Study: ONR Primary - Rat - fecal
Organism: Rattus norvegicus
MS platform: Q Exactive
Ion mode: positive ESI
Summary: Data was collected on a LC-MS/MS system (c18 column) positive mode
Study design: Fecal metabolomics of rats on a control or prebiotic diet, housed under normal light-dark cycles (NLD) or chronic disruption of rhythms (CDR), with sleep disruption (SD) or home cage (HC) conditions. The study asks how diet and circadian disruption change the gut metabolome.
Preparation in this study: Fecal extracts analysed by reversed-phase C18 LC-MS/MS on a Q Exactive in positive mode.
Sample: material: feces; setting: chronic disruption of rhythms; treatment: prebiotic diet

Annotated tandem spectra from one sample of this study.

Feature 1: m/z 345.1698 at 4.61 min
+++ (>25%): 217.0863 [C13H13O3+ loss of C7H12O2], 345.1700 [C20H25O5+ precursor] | ++ (5-25%): 157.1015 [C12H13+ loss of C8H12O5], 177.0548 [C10H9O3+ loss of C10H16O2], 218.0897, 229.0862 [C14H13O3+ loss of C6H12O2], 243.1017 [C15H15O3+ loss of C5H10O2], 253.1589 [C18H21O+ loss of C2H4O4], 299.1642 [C19H23O3+ loss of CH2O2]
-> Composition C20H25O5+; not identified further. Likely class: Prenol lipids.

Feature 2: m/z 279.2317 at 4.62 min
+++ (>25%): 67.0547 [C5H7+], 81.0702 [C6H9+ loss of C12H22O2], 95.0856 [C7H11+ loss of C11H20O2], 109.1013 [C8H13+ loss of C10H18O2], 123.1170 [C9H15+ loss of C9H16O2], 279.2325 [C18H31O2+ precursor] | ++ (5-25%): 80.9480, 93.0700 [C7H9+ loss of C11H22O2], 107.0855 [C8H11+ loss of C10H20O2], 113.0960 [C7H13O+ loss of C11H18O], 121.1011 [C9H13+ loss of C9H18O2], 135.1172 [C10H15+ loss of C8H16O2], 195.1171, 261.1635
-> Composition C18H31O2+; not identified further. Likely class: Fatty Acyls.

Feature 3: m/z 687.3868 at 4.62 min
+++ (>25%): 337.1773 [C20H26NaO3+], 355.1883 [C20H28NaO4+] | ++ (5-25%): 338.1810, 356.1934
-> Composition C40H56NaO8+; not identified further.

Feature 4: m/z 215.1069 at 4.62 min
+++ (>25%): 105.0700 [C8H9+ loss of C6H6O2], 137.0599 [C8H9O2+ loss of C6H6] | ++ (5-25%): 215.1071 [C14H15O2+ precursor] | + (<5%): 106.0735, 109.0649 [C7H9O+ loss of C7H6O], 123.0441 [C7H7O2+ loss of C7H8]
-> Composition C14H15O2+; not identified further. Likely class: Stilbenes.

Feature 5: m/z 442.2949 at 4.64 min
+++ (>25%): 72.0812 [C4H10N+], 91.0544 [C7H7+], 442.2957 [C27H40NO4+ precursor] | ++ (5-25%): 97.1014 [C7H13+], 350.2331 [C20H32NO4+ loss of C7H8] | + (<5%): 81.0703, 109.1011, 116.1070, 149.0954, 294.2430 [C18H32NO2+ loss of C9H8O2], 300.1979, 351.2337
-> Tentative composition C27H40NO4+.
Chance of each structure for C27H40NO4 [M]+: CC(C)(CC(C)(C)c1ccc(OCCOCC[N+](C)(C)Cc2ccccc2)cc1)C(=O)O (in silico): 12% | none of these: 88%

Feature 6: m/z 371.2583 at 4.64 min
+++ (>25%): 331.1914, 335.2366 [C24H31O+ loss of 2 H2O], 353.2479 [C24H33O2+ loss of H2O], 371.2578 [C24H35O3+ precursor] | ++ (5-25%): 81.0704 [C6H9+], 95.0859 [C7H11+], 107.0861 [C8H11+], 121.1013 [C9H13+], 147.1176 [C11H15+], 159.1176 [C12H15+], 185.1330 [C14H17+ loss of C10H18O3], 313.1798 [C20H25O3+ loss of C4H10], 325.2542 [C23H33O+ loss of CH2O2], 354.2534
-> Composition C24H35O3+; not identified further. Likely class: Steroids and steroid derivatives.

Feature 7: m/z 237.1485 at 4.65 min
+++ (>25%): 195.1382 [C12H19O2+ loss of C2H2O], 237.1481 [C14H21O3+ precursor] | ++ (5-25%): 135.0803 [C9H11O+ loss of C5H10O2], 181.0865 [C10H13O3+ loss of C4H8], 193.1584 [C13H21O+ loss of CO2], 209.1532 [C13H21O2+ loss of CO], 218.1617 | + (<5%): 95.0855 [C7H11+ loss of C7H10O3], 107.0852 [C8H11+ loss of C6H10O3], 109.1011 [C8H13+ loss of C6H8O3], 123.0807 [C8H11O+ loss of C6H10O2], 177.1272 [C12H17O+ loss of C2H4O2], 191.1429 [C13H19O+ loss of CH2O2], 219.1379 [C14H19O2+ loss of H2O]
-> Composition C14H21O3+; not identified further.

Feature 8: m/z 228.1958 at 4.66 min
+++ (>25%): 67.0547 [C5H7+ loss of C8H19NO2], 81.0702 [C6H9+ loss of C7H17NO2], 83.0859 [C6H11+ loss of C7H15NO2], 95.0857 [C7H11+ loss of C6H15NO2], 97.1014 [C7H13+ loss of C6H13NO2], 109.1012 [C8H13+ loss of C5H13NO2], 175.1486 [C13H19+ loss of 2 H2O + NH3], 193.1583 [C13H21O+ loss of H2O + NH3] | ++ (5-25%): 55.0549 [C4H7+ loss of C9H19NO2], 69.0702 [C5H9+ loss of C8H17NO2], 93.0698 [C7H9+ loss of C6H17NO2], 111.0807 [C7H11O+ loss of C6H15NO], 133.1014 [C10H13+ loss of C3H13NO2], 228.1965 [C13H26NO2+ precursor]
-> Composition C13H26NO2+; not identified further.

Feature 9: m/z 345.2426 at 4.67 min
+++ (>25%): 105.0701 [C8H9+], 107.0857 [C8H11+], 121.1012 [C9H13+], 133.1015 [C10H13+], 147.1169 [C11H15+ loss of C11H18O3], 159.1169 [C12H15+ loss of C10H18O3], 217.0867, 253.1953 [C19H25+ loss of C3H8O3], 271.2058 [C19H27O+ loss of C3H6O2], 327.2313 [C22H31O2+ loss of H2O], 345.2421 [C22H33O3+ precursor] | ++ (5-25%): 81.0701 [C6H9+], 145.1014 [C11H13+], 299.2361 [C21H31O+ loss of CH2O2]
-> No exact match. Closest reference: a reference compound, CC1(C(=O)O)CCCC2(C)C1CCC13CC(CCC21)C1(CO)OC31 ([M+H-H2O]+ 317.2111), shifted by +28.0313 (+C2H4). Ion formula C22H33O3+. The scaffold is a hypothesis.

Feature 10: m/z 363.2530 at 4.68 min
+++ (>25%): 105.0699 [C8H9+], 133.1013 [C10H13+], 159.1172 [C12H15+], 165.0913 [C10H13O2+ loss of C12H22O2], 253.1949 [C19H25+ loss of C3H10O4], 271.2058 [C19H27O+ loss of C3H8O3], 309.2206 [C22H29O+ loss of 3 H2O], 327.2322 [C22H31O2+ loss of 2 H2O], 345.2434 [C22H33O3+ loss of H2O] | ++ (5-25%): 121.1017 [C9H13+], 161.1335 [C12H17+], 299.2378 [C21H31O+ loss of CH2O2 + H2O], 346.2462, 363.2555 [C22H35O4+ precursor]
-> Likely formula C22H34O4 ([M+H]+, ion C22H35O4+). Likely class: Steroids and steroid derivatives.
Chance of each structure: Dinorhyocholic acid, CC(C(=O)O)C1CCC2C3C(O)C(O)C4CC(O)CCC4(C)C3CCC12C as [M+H-H2O]+: 12% | CC1C(=O)OC2CC3C4CCC5CC(O)C(O)CC5(C)C4CCC3(C)C21 as [M+H]+: 9% | CC(C(=O)O)C1CCC2C3CCC4CC(O)CCC4(C)C3C(=O)CC12C as [M+H]+: 8% | Dinoravicholic acid, CC(C(=O)O)C1C(O)CC2C3C(O)CC4CC(O)CCC4(C)C3CCC21C as [M+H-H2O]+: 7% | none of these: 64%

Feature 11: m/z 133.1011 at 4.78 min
+++ (>25%): 91.0544 [C7H7+ loss of C3H6], 105.0703 [C8H9+ loss of C2H4], 133.1013 [C10H13+ precursor] | ++ (5-25%): 89.0021, 98.0070, 105.0331 | + (<5%): 52.9431
-> Composition C10H13+; not identified further.

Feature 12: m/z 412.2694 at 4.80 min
+++ (>25%): 294.2426 [C18H32NO2+ loss of C4H6O4] | ++ (5-25%): 81.0705 [C6H9+], 95.0860 [C7H11+], 107.0860 [C8H11+], 109.1016 [C8H13+], 121.1014 [C9H13+], 276.2321 [C18H30NO+ loss of C4H8O5], 282.2419 [C17H32NO2+ loss of C5H6O4], 295.2474, 364.2495 [C21H34NO4+ loss of CH4O2] | + (<5%): 67.0547 [C5H7+], 135.1172 [C10H15+], 247.2057 [C17H27O+ loss of C5H11NO5], 294.2742
-> Composition C22H38NO6+; not identified further.

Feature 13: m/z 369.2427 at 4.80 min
+++ (>25%): 369.2425 [C24H33O3+ precursor] | ++ (5-25%): 81.0701 [C6H9+], 95.0855 [C7H11+], 107.0855 [C8H11+], 145.1013 [C11H13+], 157.1010 [C12H13+], 173.0959 [C12H13O+ loss of C12H20O2], 175.1118 [C12H15O+ loss of C12H18O2], 351.2316 [C24H31O2+ loss of H2O] | + (<5%): 105.0698 [C8H9+], 119.0851 [C9H11+], 133.1009 [C10H13+], 211.0947, 333.2225 [C24H29O+ loss of 2 H2O]
-> Composition C24H33O3+; not identified further. Likely class: Steroids and steroid derivatives.

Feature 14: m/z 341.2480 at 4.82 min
+++ (>25%): 341.2473 [C23H33O2+ precursor] | ++ (5-25%): 81.0704 [C6H9+], 95.0857 [C7H11+], 105.0701 [C8H9+], 119.0858 [C9H11+], 131.0861 [C10H11+], 133.1013 [C10H13+], 145.1012 [C11H13+ loss of C12H20O2], 147.1167 [C11H15+ loss of C12H18O2], 157.1015 [C12H13+ loss of C11H20O2], 159.1170 [C12H15+ loss of C11H18O2], 185.1326 [C14H17+ loss of C9H16O2], 199.1481 [C15H19+ loss of C8H14O2], 323.2373 [C23H31O+ loss of H2O]
-> Composition C23H33O2+; not identified further. Likely class: Steroids and steroid derivatives.

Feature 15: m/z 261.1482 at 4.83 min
+++ (>25%): 163.0757 [C10H11O2+ loss of C6H10O], 201.1277 [C14H17O+ loss of C2H4O2], 215.1437 [C15H19O+ loss of CH2O2], 243.1386 [C16H19O2+ loss of H2O], 261.1492 [C16H21O3+ precursor] | ++ (5-25%): 95.0859 [C7H11+ loss of C9H10O3], 135.0805 [C9H11O+ loss of C7H10O2], 145.1016 [C11H13+ loss of C5H8O3], 159.1171 [C12H15+ loss of C4H6O3], 173.0962 [C12H13O+ loss of C4H8O2], 173.1325 [C13H17+ loss of C3H4O3], 187.1125 [C13H15O+ loss of C3H6O2], 187.1492 [C14H19+ loss of C2H2O3], 215.1794
-> Composition C16H21O3+; not identified further.
Chance of each structure: CC(C=Cc1c(C)cc(O)c(C)c1C)=CCC(=O)O as [M+H]+: 11% | C=C1C=C(CCC(C)(O)CCC(=O)O)C(=O)C(C)=C1C as [M+H-H2O]+: 3% | none of these: 86%

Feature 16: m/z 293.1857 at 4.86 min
+++ (>25%): 108.0808 [C7H10N+ loss of C9H15NO3], 168.1020 [C9H14NO2+ loss of C7H11NO] | ++ (5-25%): 126.0914 [C7H12NO+ loss of C9H13NO2], 150.0914 [C9H12NO+ loss of C7H13NO2] | + (<5%): 83.0859, 169.1054, 275.1755 [C16H23N2O2+ loss of H2O], 293.1854 [C16H25N2O3+ precursor]
-> Composition C16H25N2O3+; not identified further.

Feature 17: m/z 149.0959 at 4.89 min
+++ (>25%): 93.0700 [C7H9+ loss of C3H4O], 121.1017 [C9H13+ loss of CO], 149.0962 [C10H13O+ precursor] | ++ (5-25%): 79.0546 [C6H7+ loss of C4H6O], 107.0859 [C8H11+ loss of C2H2O], 107.8597, 121.0285 | + (<5%): 77.9505, 109.1139
-> Composition C10H13O+; not identified further. Possibly formed in the source.

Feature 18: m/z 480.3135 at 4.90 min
+++ (>25%): 75.0266 [C3H7S+], 95.0857 [C7H11+], 107.0856 [C8H11+], 109.1011 [C8H13+], 145.1014 [C11H13+], 147.1169 [C11H15+], 159.1172 [C12H15+], 307.2416, 325.2522 [C23H33O+ loss of C4H13NO3S], 335.2366 [C24H31O+ loss of C3H15NO3S], 353.2483 [C24H33O2+ loss of C3H13NO2S], 444.2947 [C27H42NO2S+ loss of 2 H2O], 462.3043 [C27H44NO3S+ loss of H2O], 480.3147 [C27H46NO4S+ precursor]
-> Composition C27H46NO4S+; not identified further. Likely class: Steroids and steroid derivatives.

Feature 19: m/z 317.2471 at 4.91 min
+++ (>25%): 149.1326 [C11H17+ loss of C10H16O2], 317.2471 [C21H33O2+ precursor] | ++ (5-25%): 81.0700 [C6H9+], 93.0700 [C7H9+], 95.0856 [C7H11+], 107.0856 [C8H11+], 109.1013 [C8H13+], 121.1011 [C9H13+ loss of C12H20O2], 135.1168 [C10H15+ loss of C11H18O2], 147.1168 [C11H15+ loss of C10H18O2], 161.1324 [C12H17+ loss of C9H16O2], 257.2260 [C19H29+ loss of C2H4O2], 281.2262 [C21H29+ loss of 2 H2O], 299.2363 [C21H31O+ loss of H2O]
-> Composition C21H33O2+; not identified further. Likely class: Steroids and steroid derivatives.

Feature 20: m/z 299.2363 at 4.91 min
+++ (>25%): 281.2262 [C21H29+ loss of H2O], 299.2369 [C21H31O+ precursor] | ++ (5-25%): 81.0702 [C6H9+], 93.0699 [C7H9+], 95.0856 [C7H11+], 107.0858 [C8H11+ loss of C13H20O], 109.1012 [C8H13+ loss of C13H18O], 121.1012 [C9H13+ loss of C12H18O], 135.1168 [C10H15+ loss of C11H16O], 145.1011 [C11H13+ loss of C10H18O], 147.1169 [C11H15+ loss of C10H16O], 159.1173 [C12H15+ loss of C9H16O], 211.1489 [C16H19+ loss of C5H12O], 253.1948 [C19H25+ loss of C2H6O]
-> Composition C21H31O+; not identified further. Likely class: Steroids and steroid derivatives.

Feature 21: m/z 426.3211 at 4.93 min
+++ (>25%): 355.2633 [C24H35O2+ loss of H9NO3], 373.2739 [C24H37O3+ loss of 2 H2O + NH3] | ++ (5-25%): 145.1013 [C11H13+], 159.1169 [C12H15+], 213.1642 [C16H21+], 245.1531, 337.2534 [C24H33O+ loss of H11NO4], 356.2667 | + (<5%): 81.0702 [C6H9+], 107.0857 [C8H11+], 119.0861 [C9H11+], 147.1165 [C11H15+], 227.1793 [C17H23+ loss of C7H21NO5], 319.2420
-> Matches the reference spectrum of cholic acid. Formula C24H40O5, ion [M+NH4]+, structure CC(CCC(=O)O)C1CCC2C3C(O)CC4CC(O)CCC4(C)C3CC(O)C12C. Regioisomers cannot be ruled out by MS2. Compound class: Steroids and steroid derivatives.

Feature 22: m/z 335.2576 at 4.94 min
+++ (>25%): 81.0701, 107.0855 [C8H11+], 109.1013 [C8H13+], 121.1012 [C9H13+], 135.1168 [C10H15+], 147.1170 [C11H15+ loss of C10H20O3], 149.1326 [C11H17+ loss of C10H18O3], 281.2260 [C21H29+ loss of 3 H2O], 299.2366 [C21H31O+ loss of 2 H2O], 317.2477 [C21H33O2+ loss of H2O], 335.2580 [C21H35O3+ precursor] | ++ (5-25%): 133.1012 [C10H13+], 159.1171 [C12H15+ loss of C9H20O3], 161.1326 [C12H17+ loss of C9H18O3]
-> Formula C21H34O3, ion [M+H]+. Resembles 11-Keto-pregnanediol (CC(O)C1CCC2C3CCC4CC(O)CCC4(C)C3C(=O)CC12C) but not peak for peak; possibly an isomer. (Lipids and lipid-like molecules > Steroids and steroid derivatives)

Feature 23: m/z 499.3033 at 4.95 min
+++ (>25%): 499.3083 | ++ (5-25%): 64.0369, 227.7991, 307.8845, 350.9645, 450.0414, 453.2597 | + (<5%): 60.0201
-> Unassigned.

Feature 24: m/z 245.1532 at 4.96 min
+++ (>25%): 149.0963 [C10H13O+ loss of C6H8O], 201.1274 [C14H17O+ loss of C2H4O], 203.1432 [C14H19O+ loss of C2H2O], 227.1433 [C16H19O+ loss of H2O], 245.1537 [C16H21O2+ precursor] | ++ (5-25%): 81.0701 [C6H9+ loss of C10H12O2], 189.1276 [C13H17O+ loss of C3H4O], 202.1307, 212.1201 | + (<5%): 165.0909, 186.1035, 188.1200, 199.1487, 217.1587
-> Composition C16H21O2+; not identified further. Likely class: Benzopyrans.

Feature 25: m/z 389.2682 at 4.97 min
+++ (>25%): 105.0701 [C8H9+], 107.0856 [C8H11+], 119.0859 [C9H11+], 121.1014 [C9H13+], 133.1011 [C10H13+], 147.1167 [C11H15+], 193.1224 [C12H17O2+ loss of C12H20O2], 335.2369 [C24H31O+ loss of 3 H2O], 353.2483 [C24H33O2+ loss of 2 H2O], 371.2602, 389.2702 [C24H37O4+ precursor] | ++ (5-25%): 81.0702 [C6H9+], 95.0856 [C7H11+], 135.1170 [C10H15+]
-> Composition C24H37O4+; not identified further. Likely class: Steroids and steroid derivatives.
Chance of each structure for C24H36O4 [M+H]+: 3beta-Hydroxy-11-oxo-5beta-chol-8-en-24-oic Acid, CC(CCC(=O)O)C1CCC2C3=C(C(=O)CC21C)C1(C)CCC(O)CC1CC3: 18% | 3beta-Hydroxy-7-oxochol-5-en-24-oic Acid, CC(CCC(=O)O)C1CCC2C3C(=O)C=C4CC(O)CCC4(C)C3CCC12C: 9% | 3,6-Diketocholanic acid, CC(CCC(=O)O)C1CCC2C3CC(=O)C4CC(=O)CCC4(C)C3CCC12C: 4% | none of these: 69%

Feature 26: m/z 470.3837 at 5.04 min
+++ (>25%): 109.1013 [C8H13+], 381.3189, 399.3261 [C27H43O2+ loss of H9NO3], 417.3362 [C27H45O3+ loss of 2 H2O + NH3], 429.2612 | ++ (5-25%): 81.0703 [C6H9+], 95.0856 [C7H11+], 107.0857 [C8H11+], 133.1011 [C10H13+], 145.1009 [C11H13+], 161.1327 [C12H17+], 213.1643 [C16H21+], 255.2111 [C19H27+], 400.3299
-> Likely formula C27H48O5 ([M+NH4]+, ion C27H52NO5+). Likely class: Steroids and steroid derivatives.
Chance of each structure for C27H48O5 [M+NH4]+: 5beta-Bufol, CC(CCCC(C)(O)CO)C1CCC2C3C(O)CC4CC(O)CCC4(C)C3CC(O)C12C: 14% | 5b-Cholestane-3a,7a,12a,24,25-pentol, CC(CCC(O)C(C)(C)O)C1CCC2C3C(O)CC4CC(O)CCC4(C)C3CC(O)C12C: 8% | 5b-Cholestane-3a,7a,12a,23R,25-pentol, CC(CC(O)CC(C)(C)O)C1CCC2C3C(O)CC4CC(O)CCC4(C)C3CC(O)C12C: 5% | 5beta-cholestane-3alpha,7alpha,12alpha,24,26-pentol, CC(CO)C(O)CCC(C)C1CCC2C3C(O)CC4CC(O)CCC4(C)C3CC(O)C12C: 4% | none of these: 69%

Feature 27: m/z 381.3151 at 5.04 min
+++ (>25%): 109.1014 [C8H13+], 145.1012 [C11H13+], 363.3061 [C27H39+ loss of H2O], 381.3158 [C27H41O+ precursor] | ++ (5-25%): 69.0703 [C5H9+], 81.0703 [C6H9+], 93.0702 [C7H9+], 95.0856 [C7H11+], 105.0702 [C8H9+], 121.1015 [C9H13+], 147.1174 [C11H15+], 159.1170 [C12H15+], 173.1321 [C13H17+], 253.1959 [C19H25+ loss of C8H16O]
-> Composition C27H41O+; not identified further. Likely class: Steroids and steroid derivatives.

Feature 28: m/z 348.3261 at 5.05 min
+++ (>25%): 91.0544 [C7H7+], 348.3263 [C23H42NO+ precursor] | ++ (5-25%): 58.0657 [C3H8N+], 256.2637 [C16H34NO+ loss of C7H8] | + (<5%): 68.9535, 76.9268, 89.0378, 105.1276, 173.1335, 199.1487, 225.0889, 227.1073, 275.8067, 331.1903
-> Likely formula C23H42NO ([M]+, ion C23H42NO+). Likely class: Benzene and substituted derivatives.
Chance of each structure for C23H42NO [M]+: C[N+](C)(CCCCCCCCCCCCCCO)Cc1ccccc1 (in silico): 18% | none of these: 82%

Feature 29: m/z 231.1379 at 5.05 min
+++ (>25%): 93.0699 [C7H9+ loss of C8H10O2], 189.0912 [C12H13O2+ loss of C3H6], 203.1073 [C13H15O2+ loss of C2H4], 216.1155 [C14H16O2+•], 231.1386 [C15H19O2+ precursor] | ++ (5-25%): 57.0340 [C3H5O+ loss of C12H14O], 139.0755 [C8H11O2+ loss of C7H8], 157.1012 [C12H13+ loss of C3H6O2], 165.0916 [C10H13O2+ loss of C5H6], 175.0755 [C11H11O2+ loss of C4H8], 175.1116 [C12H15O+ loss of C3H4O], 185.1326 [C14H17+ loss of CH2O2], 189.1280 [C13H17O+ loss of C2H2O], 203.1437 [C14H19O+ loss of CO]
-> Composition C15H19O2+; not identified further.

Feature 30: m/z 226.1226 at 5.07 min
+++ (>25%): 91.0543 [C7H7+ loss of C8H9NO] | ++ (5-25%): 90.9768, 148.0758 [C9H10NO+ loss of C6H6], 181.1016 [C14H13+ loss of CH3NO], 226.1231 [C15H16NO+ precursor] | + (<5%): 84.9599
-> Composition C15H16NO+; not identified further.
